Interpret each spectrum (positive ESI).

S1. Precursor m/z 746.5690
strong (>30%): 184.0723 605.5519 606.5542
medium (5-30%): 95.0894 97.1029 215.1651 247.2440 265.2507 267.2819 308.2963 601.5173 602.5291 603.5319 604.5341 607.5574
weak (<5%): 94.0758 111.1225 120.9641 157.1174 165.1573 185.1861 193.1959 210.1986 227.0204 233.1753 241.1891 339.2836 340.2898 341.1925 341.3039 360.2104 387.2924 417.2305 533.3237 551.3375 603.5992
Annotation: Composition C41H81NO8P+; not identified further. Class: Glycerophospholipids. Observed at 9.8 min.
Assigned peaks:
  184.0723: C5H15NO4P+
  215.1651: C12H23O3+
  233.1753: C12H25O4+
  341.3039: C21H41O3+
  601.5173: C39H69O4+
  602.5291: C35H73NO4P+
  603.5319: C39H71O4+
  605.5519: C39H73O4+

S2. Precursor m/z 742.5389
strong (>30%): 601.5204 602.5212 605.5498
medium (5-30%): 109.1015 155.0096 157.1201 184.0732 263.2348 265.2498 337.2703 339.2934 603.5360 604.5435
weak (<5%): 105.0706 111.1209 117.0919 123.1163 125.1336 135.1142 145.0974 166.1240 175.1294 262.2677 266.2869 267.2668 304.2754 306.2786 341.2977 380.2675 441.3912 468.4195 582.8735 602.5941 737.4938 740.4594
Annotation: Composition C41H77NO8P+; not identified further. Class: Glycerophospholipids. Observed at 9.8 min.
Assigned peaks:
  105.0706: C8H9+
  109.1015: C8H13+
  117.0919: C6H13O2+
  123.1163: C9H15+
  155.0096: C3H8O5P+
  184.0732: C5H15NO4P+
  267.2668: C18H35O+
  601.5204: C39H69O4+
  603.5360: C39H71O4+
  605.5498: C39H73O4+

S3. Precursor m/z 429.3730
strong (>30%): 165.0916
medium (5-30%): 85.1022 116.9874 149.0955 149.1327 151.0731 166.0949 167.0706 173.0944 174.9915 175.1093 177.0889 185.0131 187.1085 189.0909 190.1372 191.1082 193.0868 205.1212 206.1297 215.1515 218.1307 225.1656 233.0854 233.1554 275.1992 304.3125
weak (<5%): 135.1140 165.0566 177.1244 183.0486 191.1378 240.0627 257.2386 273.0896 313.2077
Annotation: Composition C29H49O2+; not identified further. Observed at 10.1 min.
Assigned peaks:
  149.0955: C10H13O+
  149.1327: C11H17+
  165.0916: C10H13O2+
  189.0909: C12H13O2+
  205.1212: C13H17O2+
  275.1992: C18H27O2+

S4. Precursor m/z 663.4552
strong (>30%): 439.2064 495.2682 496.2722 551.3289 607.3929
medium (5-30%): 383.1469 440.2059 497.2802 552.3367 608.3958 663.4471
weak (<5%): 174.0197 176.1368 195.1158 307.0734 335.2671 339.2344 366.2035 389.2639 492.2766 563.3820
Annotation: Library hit: Tris(2,4-di-tert-butylphenyl)phosphate; C42H63O4P; [M+H]+; CC(C)(C)c1ccc(OP(=O)(Oc2ccc(C(C)(C)C)cc2C(C)(C)C)Oc2ccc(C(C)(C)C)cc2C(C)(C)C)c(C(C)(C)C)c1. Compound class: Organic acids and derivatives > Organic phosphoric acids and derivatives. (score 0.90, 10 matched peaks). Observed at 11.1 min.
Assigned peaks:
  551.3289: C34H48O4P+
  552.3367: C34H49O4P+•
  607.3929: C38H56O4P+ (C4H8 lost)
  663.4471: C42H64O4P+ (precursor)

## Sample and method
Source: Homo sapiens
Mass spectrometer: maXis
This injection: extract: methanol-water (4:1); material: breast milk; method: positive ESI, C18 RP-UPLC, maXis Impact, 10 uL injection; clinical group: healthy
